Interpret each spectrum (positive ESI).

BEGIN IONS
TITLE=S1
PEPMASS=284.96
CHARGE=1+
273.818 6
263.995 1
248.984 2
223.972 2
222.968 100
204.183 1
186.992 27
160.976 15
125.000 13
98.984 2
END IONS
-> Neutral formula C6H12Cl3O4P ([M+H]+); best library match Tris(2-chloroethyl) phosphate, SMILES O=P(OCCCl)(OCCCl)OCCCl. Belongs to Organic phosphoric acids and derivatives. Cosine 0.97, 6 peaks. RT = 38.3 min.
Peaks: m/z 248.984 C6H12Cl2O4P+

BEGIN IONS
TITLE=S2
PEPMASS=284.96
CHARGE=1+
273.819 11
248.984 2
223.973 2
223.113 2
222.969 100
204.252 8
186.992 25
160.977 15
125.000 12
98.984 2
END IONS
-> Tris(2-chloroethyl) phosphate, C6H12Cl3O4P, [M+H]+, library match (level 2). SMILES C(CCl)OP(=O)(OCCCl)OCCCl. (Organic phosphoric acids and derivatives). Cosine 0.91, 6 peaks. RT = 28.7 min.
Peaks: m/z 248.984 C6H12Cl2O4P+

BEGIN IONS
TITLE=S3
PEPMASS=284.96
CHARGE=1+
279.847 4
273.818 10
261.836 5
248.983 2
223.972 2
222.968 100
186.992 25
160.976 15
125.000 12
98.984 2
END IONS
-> C6H12Cl3O4P, seen as [M+H]+. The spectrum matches Tris(2-chloroethyl) phosphate, O=P(OCCCl)(OCCCl)OCCCl (MSI level 2). Class: Organic acids and derivatives > Organic phosphoric acids and derivatives. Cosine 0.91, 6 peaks. RT = 38.0 min.
Peaks: m/z 248.983 C6H12Cl2O4P+

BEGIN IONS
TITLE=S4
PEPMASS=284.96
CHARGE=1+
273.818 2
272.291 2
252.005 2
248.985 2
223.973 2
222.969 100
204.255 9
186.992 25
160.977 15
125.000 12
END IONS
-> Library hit: Tris(2-chloroethyl) phosphate; C6H12Cl3O4P; [M+H]+; O(CCCl)P(=O)(OCCCl)OCCCl. Class: Organic phosphoric acids and derivatives. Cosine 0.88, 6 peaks. RT = 29.0 min.
Peaks: m/z 248.985 C6H12Cl2O4P+

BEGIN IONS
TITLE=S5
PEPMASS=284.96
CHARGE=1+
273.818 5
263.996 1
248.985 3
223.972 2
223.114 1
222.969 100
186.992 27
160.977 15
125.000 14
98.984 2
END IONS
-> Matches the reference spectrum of Tris(2-chloroethyl) phosphate. Formula C6H12Cl3O4P, ion [M+H]+, structure O=P(OCCCl)(OCCCl)OCCCl. No standard was run, so an isomer is possible. Belongs to Organic acids and derivatives / Organic phosphoric acids and derivatives. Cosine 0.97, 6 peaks. RT = 38.6 min.
Peaks: m/z 248.985 C6H12Cl2O4P+

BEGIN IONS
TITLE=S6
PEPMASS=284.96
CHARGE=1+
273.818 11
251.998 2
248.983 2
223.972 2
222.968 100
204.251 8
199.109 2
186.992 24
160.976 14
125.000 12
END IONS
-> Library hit: Tris(2-chloroethyl) phosphate; C6H12Cl3O4P; [M+H]+; O=P(OCCCl)(OCCCl)OCCCl. Isomers are not excluded. (Organic phosphoric acids and derivatives). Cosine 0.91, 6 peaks. RT = 28.8 min

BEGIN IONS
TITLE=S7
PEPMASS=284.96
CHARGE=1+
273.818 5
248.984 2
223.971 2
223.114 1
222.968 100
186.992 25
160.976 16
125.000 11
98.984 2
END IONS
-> C6H12Cl3O4P, seen as [M+H]+. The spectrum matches Tris(2-chloroethyl) phosphate, O=P(OCCCl)(OCCCl)OCCCl (MSI level 2). Compound class: Organic acids and derivatives / Organic phosphoric acids and derivatives. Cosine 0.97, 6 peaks. RT = 38.4 min.
Peaks: m/z 248.984 C6H12Cl2O4P+

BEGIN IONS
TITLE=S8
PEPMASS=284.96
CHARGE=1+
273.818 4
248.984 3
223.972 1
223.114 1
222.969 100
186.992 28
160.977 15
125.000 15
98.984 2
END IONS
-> [M+H]+ of Tris(2-chloroethyl) phosphate (C6H12Cl3O4P); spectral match. O=P(OCCCl)(OCCCl)OCCCl. Belongs to Organic acids and derivatives > Organic phosphoric acids and derivatives. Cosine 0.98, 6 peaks. RT = 39.2 min.
Peaks: m/z 248.984 C6H12Cl2O4P+

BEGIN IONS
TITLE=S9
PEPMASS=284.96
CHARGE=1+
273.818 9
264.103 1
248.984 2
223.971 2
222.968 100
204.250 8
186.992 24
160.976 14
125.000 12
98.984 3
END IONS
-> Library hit: Tris(2-chloroethyl) phosphate; C6H12Cl3O4P; [M+H]+; C(CCl)OP(=O)(OCCCl)OCCCl. Class: Organic acids and derivatives > Organic phosphoric acids and derivatives. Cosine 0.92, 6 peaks. RT = 28.6 min.
Peaks: m/z 248.984 C6H12Cl2O4P+

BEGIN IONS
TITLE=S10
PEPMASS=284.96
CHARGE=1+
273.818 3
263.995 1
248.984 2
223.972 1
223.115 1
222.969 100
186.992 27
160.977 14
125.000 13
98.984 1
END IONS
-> Putatively Tris(2-chloroethyl) phosphate (C6H12Cl3O4P, [M+H]+): O=P(OCCCl)(OCCCl)OCCCl A positional isomer or stereoisomer could give the same spectrum. Belongs to Organic acids and derivatives > Organic phosphoric acids and derivatives. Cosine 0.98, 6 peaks. RT = 39.0 min.
Peaks: m/z 248.984 C6H12Cl2O4P+

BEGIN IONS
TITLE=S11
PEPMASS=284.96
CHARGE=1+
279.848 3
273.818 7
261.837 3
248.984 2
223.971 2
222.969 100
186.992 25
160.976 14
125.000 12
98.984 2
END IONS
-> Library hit: Tris(2-chloroethyl) phosphate; C6H12Cl3O4P; [M+H]+; O=P(OCCCl)(OCCCl)OCCCl. Isomers are not excluded. Compound class: Organic acids and derivatives > Organic phosphoric acids and derivatives. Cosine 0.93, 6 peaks. RT = 38.1 min.
Peaks: m/z 248.984 C6H12Cl2O4P+

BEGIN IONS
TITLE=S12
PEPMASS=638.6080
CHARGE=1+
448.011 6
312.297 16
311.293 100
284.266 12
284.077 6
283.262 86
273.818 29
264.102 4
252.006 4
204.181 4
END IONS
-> No confident match or formula. RT = 36.2 min

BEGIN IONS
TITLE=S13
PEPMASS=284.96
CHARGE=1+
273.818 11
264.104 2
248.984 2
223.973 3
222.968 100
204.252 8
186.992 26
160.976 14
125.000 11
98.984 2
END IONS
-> Neutral formula C6H12Cl3O4P ([M+H]+); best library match Tris(2-chloroethyl) phosphate, SMILES O=P(OCCCl)(OCCCl)OCCCl. Compound class: Organic phosphoric acids and derivatives. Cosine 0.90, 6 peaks. RT = 28.9 min.
Peaks: m/z 248.984 C6H12Cl2O4P+

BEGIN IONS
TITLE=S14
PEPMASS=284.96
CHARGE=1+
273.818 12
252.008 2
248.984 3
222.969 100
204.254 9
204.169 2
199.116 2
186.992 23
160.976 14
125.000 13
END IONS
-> Putatively Tris(2-chloroethyl) phosphate (C6H12Cl3O4P, [M+H]+): O=P(OCCCl)(OCCCl)OCCCl Stereochemistry is not determined. Belongs to Organic phosphoric acids and derivatives. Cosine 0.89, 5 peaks. RT = 29.3 min.
Peaks: m/z 248.984 C6H12Cl2O4P+

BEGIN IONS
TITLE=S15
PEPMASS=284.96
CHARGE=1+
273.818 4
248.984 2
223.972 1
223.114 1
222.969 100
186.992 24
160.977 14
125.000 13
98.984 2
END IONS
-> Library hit: Tris(2-chloroethyl) phosphate; C6H12Cl3O4P; [M+H]+; O=P(OCCCl)(OCCCl)OCCCl. A positional isomer or stereoisomer could give the same spectrum. Compound class: Organic phosphoric acids and derivatives. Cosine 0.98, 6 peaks. RT = 38.7 min.
Peaks: m/z 248.984 C6H12Cl2O4P+

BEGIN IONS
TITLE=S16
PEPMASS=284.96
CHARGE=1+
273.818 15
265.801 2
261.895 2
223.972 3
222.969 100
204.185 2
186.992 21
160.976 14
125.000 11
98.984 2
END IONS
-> C6H12Cl3O4P, seen as [M+H]+. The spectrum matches Tris(2-chloroethyl) phosphate, O=P(OCCCl)(OCCCl)OCCCl (MSI level 2). Stereochemistry is not determined. (Organic phosphoric acids and derivatives). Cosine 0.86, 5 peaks. RT = 37.9 min

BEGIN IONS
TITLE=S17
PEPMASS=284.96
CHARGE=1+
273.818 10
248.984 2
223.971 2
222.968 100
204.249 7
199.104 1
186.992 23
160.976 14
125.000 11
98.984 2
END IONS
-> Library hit: Tris(2-chloroethyl) phosphate; C6H12Cl3O4P; [M+H]+; O=P(OCCCl)(OCCCl)OCCCl. Compound class: Organic acids and derivatives / Organic phosphoric acids and derivatives. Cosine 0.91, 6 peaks. RT = 28.3 min.
Peaks: m/z 248.984 C6H12Cl2O4P+

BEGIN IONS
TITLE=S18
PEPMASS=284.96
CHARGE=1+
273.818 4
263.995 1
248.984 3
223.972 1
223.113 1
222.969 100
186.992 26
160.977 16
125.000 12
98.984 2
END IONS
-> Level 2: Tris(2-chloroethyl) phosphate | C6H12Cl3O4P | [M+H]+ | O=P(OCCCl)(OCCCl)OCCCl. Compound class: Organic acids and derivatives / Organic phosphoric acids and derivatives. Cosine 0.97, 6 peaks. RT = 39.1 min.
Peaks: m/z 248.984 C6H12Cl2O4P+

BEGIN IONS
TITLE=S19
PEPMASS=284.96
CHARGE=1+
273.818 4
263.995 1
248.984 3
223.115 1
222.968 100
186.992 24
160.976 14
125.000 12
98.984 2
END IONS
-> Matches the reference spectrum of Tris(2-chloroethyl) phosphate. Formula C6H12Cl3O4P, ion [M+H]+, structure ClCCOP(=O)(OCCCl)OCCCl. Regioisomers cannot be ruled out by MS2. Class: Organic acids and derivatives > Organic phosphoric acids and derivatives. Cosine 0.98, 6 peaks. RT = 38.9 min.
Peaks: m/z 248.984 C6H12Cl2O4P+

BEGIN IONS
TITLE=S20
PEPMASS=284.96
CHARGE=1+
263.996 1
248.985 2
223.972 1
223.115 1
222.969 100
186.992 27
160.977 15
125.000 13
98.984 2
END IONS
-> Neutral formula C6H12Cl3O4P ([M+H]+); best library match Tris(2-chloroethyl) phosphate, SMILES O=P(OCCCl)(OCCCl)OCCCl. Class: Organic acids and derivatives > Organic phosphoric acids and derivatives. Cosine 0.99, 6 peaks. RT = 38.8 min.
Peaks: m/z 248.985 C6H12Cl2O4P+

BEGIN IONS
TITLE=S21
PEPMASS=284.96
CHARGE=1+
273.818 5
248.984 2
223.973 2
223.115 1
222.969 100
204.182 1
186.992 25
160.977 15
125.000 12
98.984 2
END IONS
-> [M+H]+, C6H12Cl3O4P, O=P(OCCCl)(OCCCl)OCCCl, Tris(2-chloroethyl) phosphate [level 2] No standard was run, so an isomer is possible. (Organic phosphoric acids and derivatives). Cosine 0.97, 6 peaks. RT = 38.6 min.
Peaks: m/z 248.984 C6H12Cl2O4P+

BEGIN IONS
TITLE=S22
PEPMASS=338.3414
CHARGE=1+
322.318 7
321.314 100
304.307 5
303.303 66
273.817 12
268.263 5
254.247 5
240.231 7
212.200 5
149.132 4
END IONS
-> Not annotated. RT = 36.3 min

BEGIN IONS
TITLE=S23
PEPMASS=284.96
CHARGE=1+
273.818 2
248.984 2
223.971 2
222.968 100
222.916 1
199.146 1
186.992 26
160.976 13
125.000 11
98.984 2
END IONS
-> [M+H]+ of Tris(2-chloroethyl) phosphate (C6H12Cl3O4P); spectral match. P(=O)(OCCCl)(OCCCl)OCCCl Regioisomers cannot be ruled out by MS2. (Organic phosphoric acids and derivatives). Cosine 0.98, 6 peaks. RT = 38.2 min.
Peaks: m/z 248.984 C6H12Cl2O4P+

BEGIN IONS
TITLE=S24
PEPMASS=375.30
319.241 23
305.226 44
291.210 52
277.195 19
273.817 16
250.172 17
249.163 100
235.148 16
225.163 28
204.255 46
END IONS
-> Unknown. RT = 30.4 min

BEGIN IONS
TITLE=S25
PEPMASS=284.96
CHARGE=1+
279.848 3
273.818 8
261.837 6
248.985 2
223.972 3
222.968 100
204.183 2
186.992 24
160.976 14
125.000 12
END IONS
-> Putatively Tris(2-chloroethyl) phosphate (C6H12Cl3O4P, [M+H]+): O=P(OCCCl)(OCCCl)OCCCl. Belongs to Organic acids and derivatives > Organic phosphoric acids and derivatives. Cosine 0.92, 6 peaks. RT = 38.0 min.
Peaks: m/z 248.985 C6H12Cl2O4P+

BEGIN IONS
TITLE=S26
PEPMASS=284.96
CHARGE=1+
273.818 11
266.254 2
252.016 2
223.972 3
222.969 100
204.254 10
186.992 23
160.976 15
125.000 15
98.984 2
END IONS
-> Tris(2-chloroethyl) phosphate, C6H12Cl3O4P, [M+H]+, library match (level 2). SMILES O=P(OCCCl)(OCCCl)OCCCl Regioisomers cannot be ruled out by MS2. Class: Organic acids and derivatives / Organic phosphoric acids and derivatives. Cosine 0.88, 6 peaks. RT = 29.3 min

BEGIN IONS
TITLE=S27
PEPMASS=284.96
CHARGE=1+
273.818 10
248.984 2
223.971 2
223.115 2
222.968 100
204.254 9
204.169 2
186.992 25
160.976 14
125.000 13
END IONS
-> Putatively Tris(2-chloroethyl) phosphate (C6H12Cl3O4P, [M+H]+): O=P(OCCCl)(OCCCl)OCCCl. (Organic acids and derivatives > Organic phosphoric acids and derivatives). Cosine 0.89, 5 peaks. RT = 29.0 min.
Peaks: m/z 248.984 C6H12Cl2O4P+

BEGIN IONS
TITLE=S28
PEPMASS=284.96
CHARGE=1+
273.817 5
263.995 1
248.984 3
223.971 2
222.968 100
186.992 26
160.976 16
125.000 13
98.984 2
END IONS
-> [M+H]+, C6H12Cl3O4P, O=P(OCCCl)(OCCCl)OCCCl, Tris(2-chloroethyl) phosphate [level 2] Regioisomers cannot be ruled out by MS2. Belongs to Organic phosphoric acids and derivatives. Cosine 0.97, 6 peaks. RT = 38.5 min.
Peaks: m/z 248.984 C6H12Cl2O4P+

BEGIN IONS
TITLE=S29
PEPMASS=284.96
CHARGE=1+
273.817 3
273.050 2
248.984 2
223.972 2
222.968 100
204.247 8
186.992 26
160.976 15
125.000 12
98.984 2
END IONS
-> Putatively Tris(2-chloroethyl) phosphate (C6H12Cl3O4P, [M+H]+): O=P(OCCCl)(OCCCl)OCCCl Stereochemistry is not determined. (Organic phosphoric acids and derivatives). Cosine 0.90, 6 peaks. RT = 28.4 min.
Peaks: m/z 248.984 C6H12Cl2O4P+

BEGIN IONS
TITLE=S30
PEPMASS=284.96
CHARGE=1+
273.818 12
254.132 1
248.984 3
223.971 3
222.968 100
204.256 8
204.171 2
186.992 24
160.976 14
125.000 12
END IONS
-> Neutral formula C6H12Cl3O4P ([M+H]+); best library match Tris(2-chloroethyl) phosphate, SMILES O=P(OCCCl)(OCCCl)OCCCl. Belongs to Organic acids and derivatives / Organic phosphoric acids and derivatives. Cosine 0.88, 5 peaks. RT = 29.1 min.
Peaks: m/z 248.984 C6H12Cl2O4P+

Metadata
Instrument: LTQ Orbitrap
Preparation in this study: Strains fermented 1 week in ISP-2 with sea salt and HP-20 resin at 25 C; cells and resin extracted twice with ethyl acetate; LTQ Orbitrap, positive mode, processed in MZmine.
Sample metadata: medium: ISP-2 broth with sea salt; method: LTQ Orbitrap positive mode; run type: medium control
Dataset: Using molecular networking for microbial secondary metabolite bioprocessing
